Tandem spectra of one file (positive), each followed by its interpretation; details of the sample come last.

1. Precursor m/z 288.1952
81.070: 28 C6H9+
84.081: 23 C5H10N+
88.076: 30 C4H10NO+
105.070: 20 C8H9+ (loss of C10H17NO2)
106.086: 40 C4H12NO2+ (loss of C14H14)
109.065: 27 C7H9O+ (loss of C11H17NO)
119.085: 44 C9H11+ (loss of C9H15NO2)
126.091: 97 C7H12NO+ (loss of C11H14O)
147.080: 61 C10H11O+ (loss of C8H15NO)
187.112: 30 C13H15O+ (loss of C5H11NO)
211.147: 26 C16H19+ (loss of C2H7NO2)
229.158: 100 C16H21O+ (loss of C2H5NO)
270.279: 21
288.197: 49 C18H26NO2+ precursor
Annotation?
Composition C18H26NO2+; not identified further. RT = 9.4 min

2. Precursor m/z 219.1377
89.060: 4
131.085: 3 C10H11+ (loss of C4H8O2)
151.075: 3 C9H11O2+ (loss of C5H8)
159.116: 13 C12H15+ (loss of C2H4O2)
173.132: 4 C13H17+ (loss of CH2O2)
177.090: 11 C11H13O2+ (loss of C3H6)
187.111: 9 C13H15O+ (loss of CH4O)
188.119: 3 C13H16O+•
189.090: 3 C12H13O2+ (loss of C2H6)
190.098: 8 C12H14O2+•
191.143: 5 C13H19O+ (loss of CO)
201.127: 4 C14H17O+ (loss of H2O)
204.114: 12 C13H16O2+•
219.138: 100 C14H19O2+ precursor
Best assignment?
Composition C14H19O2+; not identified further. RT = 9.5 min

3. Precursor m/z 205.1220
105.070: 8 C8H9+ (loss of C5H8O2)
107.085: 5 C8H11+ (loss of C5H6O2)
117.070: 5 C9H9+ (loss of C4H8O2)
119.085: 9 C9H11+ (loss of C4H6O2)
131.085: 45 C10H11+ (loss of C3H6O2)
133.101: 5
144.093: 7
145.101: 6
149.096: 9 C10H13O+ (loss of C3H4O)
159.117: 91 C12H15+ (loss of CH2O2)
161.132: 5 C12H17+ (loss of CO2)
177.127: 9 C12H17O+ (loss of CO)
187.111: 17 C13H15O+ (loss of H2O)
205.122: 100 C13H17O2+ precursor
Annotation?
Composition C13H17O2+; not identified further. RT = 9.5 min

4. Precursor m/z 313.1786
81.070: 14 C6H9+
83.049: 16 C5H7O+
95.085: 14 C7H11+
107.085: 11 C8H11+
109.101: 13 C8H13+
123.116: 19 C9H15+ (loss of C11H10O3)
169.101: 24 C13H13+ (loss of C7H12O3)
183.116: 15 C14H15+ (loss of C6H10O3)
197.095: 20 C14H13O+ (loss of C6H12O2)
229.122: 49 C15H17O2+ (loss of C5H8O)
253.158: 43 C18H21O+ (loss of C2H4O2)
267.174: 12 C19H23O+ (loss of CH2O2)
295.167: 27
313.177: 100 C20H25O3+ precursor
Annotation?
Composition C20H25O3+; not identified further. RT = 9.5 min

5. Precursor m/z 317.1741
81.070: 20 C6H9+
93.070: 18 C7H9+
95.085: 22 C7H11+
105.070: 28 C8H9+
107.085: 32 C8H11+
109.101: 32 C8H13+
119.085: 29 C9H11+ (loss of C10H14O4)
121.101: 19
133.101: 20
137.096: 22 C9H13O+ (loss of C10H12O3)
271.169: 23 C18H23O2+ (loss of CH2O2)
299.163: 37 C19H23O3+ (loss of H2O)
299.200: 35
317.173: 100 C19H25O4+ precursor
Annotation?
Composition C19H25O4+; not identified further. RT = 9.5 min

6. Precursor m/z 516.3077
86.096: 21 C5H12N+
104.107: 84 C5H14NO+
124.999: 9 C2H6O4P+
184.073: 100 C5H15NO4P+
498.296: 7 C26H45NO6P+ (loss of H2O)
516.307: 17 C26H47NO7P+ precursor
Which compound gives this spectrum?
Fragments are those of a lysophosphatidylcholine. Mass fits LPC 18:4, C26H46NO7P, as [M+H]+. The chain is known only by its carbons and double bonds. RT = 9.5 min

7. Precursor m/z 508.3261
86.096: 4 C5H12N+
104.107: 100 C5H14NO+
132.102: 22 C6H14NO2+
178.107: 4 C7H16NO4+
508.326: 76 C28H46NO7+ precursor
What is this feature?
Composition C28H46NO7+; not identified further. RT = 9.5 min

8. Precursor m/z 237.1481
107.085: 8 C8H11+ (loss of C6H10O3)
119.085: 16 C9H11+ (loss of C5H10O3)
121.101: 11
131.085: 21 C10H11+ (loss of C4H10O3)
133.101: 13
135.116: 11 C10H15+ (loss of C4H6O3)
159.116: 83 C12H15+ (loss of C2H6O3)
161.132: 92 C12H17+ (loss of C2H4O3)
177.127: 16 C12H17O+ (loss of C2H4O2)
187.111: 18 C13H15O+ (loss of CH6O2)
191.143: 23 C13H19O+ (loss of CH2O2)
205.122: 98 C13H17O2+ (loss of CH4O)
219.137: 100 C14H19O2+ (loss of H2O)
237.147: 16 C14H21O3+ precursor
What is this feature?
Likely formula C14H20O3 ([M+H]+, ion C14H21O3+). RT = 9.5 min

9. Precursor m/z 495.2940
81.070: 30 C6H9+
83.049: 26 C5H7O+
93.070: 30 C7H9+
95.085: 36 C7H11+
107.085: 36 C8H11+
109.101: 45 C8H13+
121.101: 26
133.101: 25
147.116: 24 C11H15+
149.096: 31 C10H13O+
153.091: 44 C9H13O2+
423.251: 28 C27H35O4+ (loss of H8O4)
441.261: 100 C27H37O5+ (loss of 3 H2O)
459.270: 35
Best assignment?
Composition C27H43O8+; not identified further. RT = 9.5 min

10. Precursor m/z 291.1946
95.085: 17 C7H11+ (loss of C11H16O3)
107.085: 14 C8H11+ (loss of C10H16O3)
109.101: 12 C8H13+ (loss of C10H14O3)
119.085: 15 C9H11+ (loss of C9H16O3)
145.101: 11
147.116: 11 C11H15+ (loss of C7H12O3)
159.117: 13 C12H15+ (loss of C6H12O3)
171.117: 12 C13H15+ (loss of C5H12O3)
187.148: 19 C14H19+ (loss of C4H8O3)
227.179: 13 C17H23+ (loss of CH2O2 + H2O)
245.189: 18 C17H25O+ (loss of CH2O2)
255.173: 12 C18H23O+ (loss of 2 H2O)
273.184: 59 C18H25O2+ (loss of H2O)
291.194: 100 C18H27O3+ precursor
Annotation?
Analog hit: parthenolide | C=C1C(=O)OC2C1CCC(C)=CCCC1(C)OC21 | [M+H]+ | delta +42.0470 | +C3H6. 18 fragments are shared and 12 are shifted. Formula C18H26O3, [M+H]+. Treat the relationship as a lead only. RT = 9.5 min

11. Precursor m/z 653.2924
421.197: 15 C24H30NaO5+
491.239: 6 C28H36NaO6+ (loss of C6H10O5)
531.270: 81 C31H40NaO6+ (loss of C3H6O5)
549.281: 53 C31H42NaO7+ (loss of C3H4O4)
635.280: 13 C34H44NaO10+ (loss of H2O)
653.290: 100 C34H46NaO11+ precursor
What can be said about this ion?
Likely formula C34H46O11 ([M+Na]+, ion C34H46NaO11+). RT = 9.5 min

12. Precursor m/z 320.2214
88.039: 14 C3H6NO2+
95.085: 16 C7H11+
107.085: 16 C8H11+
109.101: 26 C8H13+
112.075: 11 C6H10NO+
121.101: 16
123.116: 11 C9H15+ (loss of C10H15NO3)
133.101: 12
147.116: 10 C11H15+ (loss of C8H15NO3)
260.200: 28 C17H26NO+ (loss of C2H4O2)
278.210: 57 C17H28NO2+ (loss of C2H2O)
285.183: 13
303.194: 13 C19H27O3+ (loss of NH3)
320.221: 100 C19H30NO3+ precursor
Which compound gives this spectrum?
Composition C19H30NO3+; not identified further. RT = 9.6 min

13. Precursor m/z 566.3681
95.085: 13 C7H11+
109.101: 15 C8H13+
119.085: 24 C9H11+
135.080: 18 C9H11O+
137.096: 12 C9H13O+
147.117: 20 C11H15+
164.107: 11 C10H14NO+
175.111: 42 C12H15O+
193.121: 10 C12H17O2+
199.147: 10 C15H19+
238.143: 17 C13H20NO3+
257.190: 15 C18H25O+
275.199: 25 C18H27O2+
530.346: 100 C31H48NO6+ (loss of 2 H2O)
What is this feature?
Composition C31H52NO8+; not identified further. RT = 9.6 min

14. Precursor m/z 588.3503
81.070: 4 C6H9+
89.060: 6
95.049: 4 C6H7O+
107.085: 5 C8H11+
124.999: 40
169.026: 24 C9H6NaO2+
245.034: 6
267.003: 5
275.163: 4 C17H23O3+
278.135: 19 C13H21NNaO4+
333.204: 5 C18H30NaO4+
419.018: 6
530.308: 27 C28H45NNaO7+ (loss of C3H6O)
588.350: 100 C31H51NNaO8+ precursor
Annotation?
Composition C31H51NNaO8+; not identified further. This ion alone may not settle the call. RT = 9.6 min

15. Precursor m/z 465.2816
195.099: 2 C9H16NaO3+
237.109: 2 C11H18NaO4+
303.192: 7 C17H28NaO3+ (loss of C7H14O4)
321.165: 7
321.202: 14
339.177: 2 C16H28NaO6+ (loss of C8H14O)
359.255: 3 C21H36NaO3+ (loss of C3H6O4)
361.197: 2 C19H30NaO5+ (loss of C5H12O2)
447.270: 36 C24H40NaO6+ (loss of H2O)
465.281: 100 C24H42NaO7+ precursor
Best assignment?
Likely formula C24H42O7 ([M+Na]+, ion C24H42NaO7+). RT = 9.6 min

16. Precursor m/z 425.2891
81.070: 13 C6H9+
83.049: 9 C5H7O+
93.070: 11 C7H9+
95.049: 32 C6H7O+
107.085: 9 C8H11+
109.064: 10 C7H9O+
109.101: 100 C8H13+
121.101: 9
123.116: 10 C9H15+
135.116: 9 C10H15+
151.111: 9 C10H15O+
155.070: 31 C8H11O3+
159.116: 11 C12H15+
193.158: 13 C13H21O+
Annotation?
Composition C24H41O6+; not identified further. RT = 9.6 min

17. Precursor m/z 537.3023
303.191: 10
309.129: 4 C14H22NaO6+
321.202: 9 C17H30NaO4+
385.270: 3 C23H38NaO3+ (loss of C4H8O6)
393.187: 7 C19H30NaO7+ (loss of C8H16O2)
429.260: 16 C24H38NaO5+ (loss of C3H8O4)
447.270: 4 C24H40NaO6+ (loss of C3H6O3)
519.291: 61 C27H44NaO8+ (loss of H2O)
537.302: 100 C27H46NaO9+ precursor
Identity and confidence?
Likely formula C27H46O9 ([M+Na]+, ion C27H46NaO9+). RT = 9.6 min

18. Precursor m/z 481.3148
81.070: 23 C6H9+
85.065: 81 C5H9O+
95.085: 23 C7H11+
105.070: 16 C8H9+
107.085: 16 C8H11+
109.101: 26 C8H13+
111.080: 32 C7H11O+
149.096: 16 C10H13O+
153.091: 17 C9H13O2+
159.116: 15 C12H15+
167.107: 20 C10H15O2+
409.272: 38 C27H37O3+ (loss of H8O4)
427.284: 100 C27H39O4+ (loss of 3 H2O)
445.296: 23
What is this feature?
Composition C27H45O7+; not identified further. RT = 9.6 min

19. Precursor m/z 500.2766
81.070: 15 C6H9+
83.049: 11 C5H7O+
91.054: 12 C7H7+
93.070: 13 C7H9+
95.085: 17 C7H11+
97.064: 11 C6H9O+
119.085: 12 C9H11+
121.101: 13
125.059: 16 C7H9O2+
137.096: 11 C9H13O+
143.070: 100 C7H11O3+
291.231: 11 C19H31O2+
359.257: 30 C23H35O3+ (loss of C2H8NO4P)
433.294: 61
Annotation?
[M+H]+ of LPE 20:5, C25H42NO7P (rule-based lipid annotation). RT = 9.7 min

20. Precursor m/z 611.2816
329.171: 2 C18H26NaO4+
421.197: 11 C24H30NaO5+ (loss of C8H14O5)
465.222: 1 C26H34NaO6+ (loss of C6H10O4)
491.237: 3
509.248: 2 C28H38NaO7+ (loss of C4H6O3)
517.255: 2
531.270: 31 C31H40NaO6+ (loss of CH4O4)
549.281: 20 C31H42NaO7+ (loss of CH2O3)
575.256: 2
593.271: 29 C32H42NaO9+ (loss of H2O)
611.280: 100 C32H44NaO10+ precursor
What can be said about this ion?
Likely formula C32H44O10 ([M+Na]+, ion C32H44NaO10+). RT = 9.7 min

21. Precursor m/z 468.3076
86.096: 18 C5H12N+
104.107: 83 C5H14NO+
125.000: 7 C2H6O4P+
184.073: 100 C5H15NO4P+
285.242: 4 C17H33O3+ (loss of C5H14NO4P)
450.297: 10 C22H45NO6P+ (loss of H2O)
468.309: 22 C22H47NO7P+ precursor
Which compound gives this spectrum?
[M+H]+ of LPC 14:0, C22H46NO7P (rule-based lipid annotation). RT = 9.7 min

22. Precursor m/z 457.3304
81.070: 24 C6H9+
83.085: 21 C6H11+
93.070: 20 C7H9+
95.085: 33 C7H11+
97.101: 20 C7H13+
107.085: 36 C8H11+
109.101: 25 C8H13+
121.101: 30
133.101: 22
277.179: 35 C17H25O3+ (loss of C12H20O)
355.225: 19 C23H31O3+ (loss of C6H14O)
421.311: 28 C29H41O2+ (loss of 2 H2O)
439.321: 76 C29H43O3+ (loss of H2O)
457.330: 100 C29H45O4+ precursor
What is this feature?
Composition C29H45O4+; not identified further. RT = 9.7 min

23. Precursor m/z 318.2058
107.085: 7 C8H11+
119.085: 10 C9H11+ (loss of C10H17NO3)
133.101: 8
157.101: 7 C12H13+ (loss of C7H15NO3)
171.116: 21 C13H15+ (loss of C6H13NO3)
185.095: 10 C13H13O+ (loss of C6H15NO2)
186.103: 7
199.111: 13 C14H15O+ (loss of C5H13NO2)
241.158: 8 C17H21O+ (loss of C2H7NO2)
255.173: 7 C18H23O+ (loss of CH5NO2)
283.168: 100 C19H23O2+ (loss of H2O + NH3)
300.199: 9
301.178: 33 C19H25O3+ (loss of NH3)
318.210: 23
What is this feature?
Composition C19H28NO3+; not identified further. RT = 9.7 min

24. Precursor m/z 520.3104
93.070: 18 C7H9+
95.085: 14 C7H11+
99.080: 16 C6H11O+
107.085: 13 C8H11+
139.111: 22 C9H15O+
147.117: 14 C11H15+
151.111: 31 C10H15O+
153.091: 38 C9H13O2+
161.132: 13 C12H17+
187.148: 14 C14H19+
205.158: 16 C14H21O+
245.189: 29 C17H25O+
263.200: 100 C17H27O2+
323.221: 41 C19H31O4+ (loss of C6H15NO6)
Which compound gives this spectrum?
Likely formula C25H42O10 ([M+NH4]+, ion C25H46NO10+). RT = 9.7 min

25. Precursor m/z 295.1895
81.070: 9 C6H9+
95.085: 10 C7H11+
99.044: 28 C5H7O2+ (loss of C12H20O2)
107.085: 8 C8H11+ (loss of C9H16O4)
109.101: 8 C8H13+ (loss of C9H14O4)
119.085: 8 C9H11+ (loss of C8H16O4)
123.116: 13 C9H15+ (loss of C8H12O4)
133.101: 8
161.096: 12 C11H13O+ (loss of C6H14O3)
165.091: 18 C10H13O2+ (loss of C7H14O2)
203.143: 23 C14H19O+ (loss of C3H8O3)
207.101: 29 C12H15O3+ (loss of C5H12O)
263.163: 100 C16H23O3+ (loss of CH4O)
295.190: 10 C17H27O4+ precursor
What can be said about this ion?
Likely formula C17H26O4 ([M+H]+, ion C17H27O4+). RT = 9.8 min

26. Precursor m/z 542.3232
86.096: 21 C5H12N+
104.107: 71 C5H14NO+
124.999: 9 C2H6O4P+
184.073: 100 C5H15NO4P+
524.314: 7 C28H47NO6P+ (loss of H2O)
542.324: 18 C28H49NO7P+ precursor
Which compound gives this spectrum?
[M+H]+ of LPC 20:5, C28H48NO7P (rule-based lipid annotation). RT = 9.8 min

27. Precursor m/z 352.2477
95.085: 6 C7H11+
107.085: 4 C8H11+
142.938: 20
181.121: 6 C11H17O2+ (loss of C9H17NO2)
215.143: 18
267.173: 6 C19H23O+ (loss of CH11NO3)
285.184: 27 C19H25O2+ (loss of CH9NO2)
289.214: 4 C19H29O2+ (loss of CH5NO2)
299.199: 8 C20H27O2+ (loss of 2 H2O + NH3)
303.194: 19 C19H27O3+ (loss of CH7NO)
311.125: 39
317.210: 100 C20H29O3+ (loss of H2O + NH3)
335.221: 75 C20H31O4+ (loss of NH3)
352.253: 5
Annotation?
Likely formula C20H30O4 ([M+NH4]+, ion C20H34NO4+). RT = 9.8 min

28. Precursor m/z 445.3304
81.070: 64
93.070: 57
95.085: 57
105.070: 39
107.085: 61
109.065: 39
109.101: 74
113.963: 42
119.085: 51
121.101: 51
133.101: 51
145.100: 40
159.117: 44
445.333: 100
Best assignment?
No confident match or formula. RT = 9.8 min

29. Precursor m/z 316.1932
88.076: 5 C4H10NO+
93.070: 4 C7H9+
102.091: 5 C5H12NO+
106.086: 12 C4H12NO2+
127.057: 9 C7H11S+ (loss of C9H19NO3)
135.117: 9 C10H15+ (loss of C6H15NO3S)
157.105: 7 C9H17S+ (loss of C7H13NO3)
169.104: 100 C10H17S+ (loss of C6H13NO3)
186.131: 28 C10H20NS+ (loss of C6H10O3)
187.115: 8 C10H19OS+ (loss of C6H11NO2)
215.110: 85 C11H19O2S+ (loss of C5H11NO)
232.136: 33 C11H22NO2S+ (loss of C5H8O)
270.188: 14 C15H28NOS+ (loss of CH2O2)
316.194: 11 C16H30NO3S+ precursor
Identity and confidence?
Likely formula C16H29NO3S ([M+H]+, ion C16H30NO3S+). RT = 9.8 min

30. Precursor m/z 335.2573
81.070: 39 C6H9+
85.101: 100 C6H13+
93.070: 40 C7H9+
95.085: 53 C7H11+
107.085: 45 C8H11+
109.101: 45 C8H13+
119.085: 44 C9H11+
121.101: 50
133.101: 44
145.101: 44
159.117: 53 C12H15+ (loss of C9H20O3)
173.132: 50 C13H17+ (loss of C8H18O3)
185.132: 37
317.210: 69
Identity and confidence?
Composition C21H35O3+; not identified further. RT = 9.8 min

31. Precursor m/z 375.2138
95.085: 1 C7H11+
107.085: 1 C8H11+
273.182: 5 C16H26NaO2+ (loss of C4H6O3)
313.212: 27 C19H30NaO2+ (loss of CH2O3)
331.223: 26 C19H32NaO3+ (loss of CO2)
357.203: 3 C20H30NaO4+ (loss of H2O)
375.213: 100 C20H32NaO5+ precursor
Identity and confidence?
Likely formula C20H32O5 ([M+Na]+, ion C20H32NaO5+). RT = 9.8 min.
Candidates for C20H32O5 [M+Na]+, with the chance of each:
Neorustmicin D, CCC1OC(=O)C(C)C(O)C(=O)CC(C)=CC(C)C(O)C(C)=CC1C: 16%
Narbonolide, CCC1OC(=O)C(C)C(=O)C(C)C(O)C(C)CC(C)C(=O)C=CC1C: 8%
Neorustmicin C, CCC1OC(=O)C(C)C(O)C(C)=CC(=O)CC(C)C(O)C(C)=CC1C: 7%
none of these: 69%

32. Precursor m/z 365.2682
95.085: 38 C7H11+
97.101: 81 C7H13+
105.070: 24 C8H9+
107.085: 31 C8H11+
109.101: 37 C8H13+
119.085: 38 C9H11+
121.101: 24
131.085: 36 C10H11+
145.101: 31
159.116: 35 C12H15+
161.132: 37 C12H17+
173.132: 100 C13H17+ (loss of C9H20O4)
185.132: 35 C14H17+ (loss of C8H20O4)
329.246: 41 C22H33O2+ (loss of 2 H2O)
Annotation?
Likely formula C22H36O4 ([M+H]+, ion C22H37O4+). RT = 9.8 min

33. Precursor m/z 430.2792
93.070: 29 C7H9+
95.085: 31 C7H11+
107.085: 23 C8H11+
109.101: 30 C8H13+
119.085: 25 C9H11+
121.101: 35
133.101: 21
137.096: 46 C9H13O+
147.117: 22 C11H15+
191.179: 21 C14H23+
309.204: 26 C18H29O4+ (loss of C4H11NO3)
317.210: 27 C20H29O3+ (loss of C2H11NO4)
335.221: 100 C20H31O4+ (loss of C2H9NO3)
353.232: 30 C20H33O5+ (loss of C2H7NO2)
Annotation?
Likely formula C22H36O7 ([M+NH4]+, ion C22H40NO7+). RT = 9.8 min
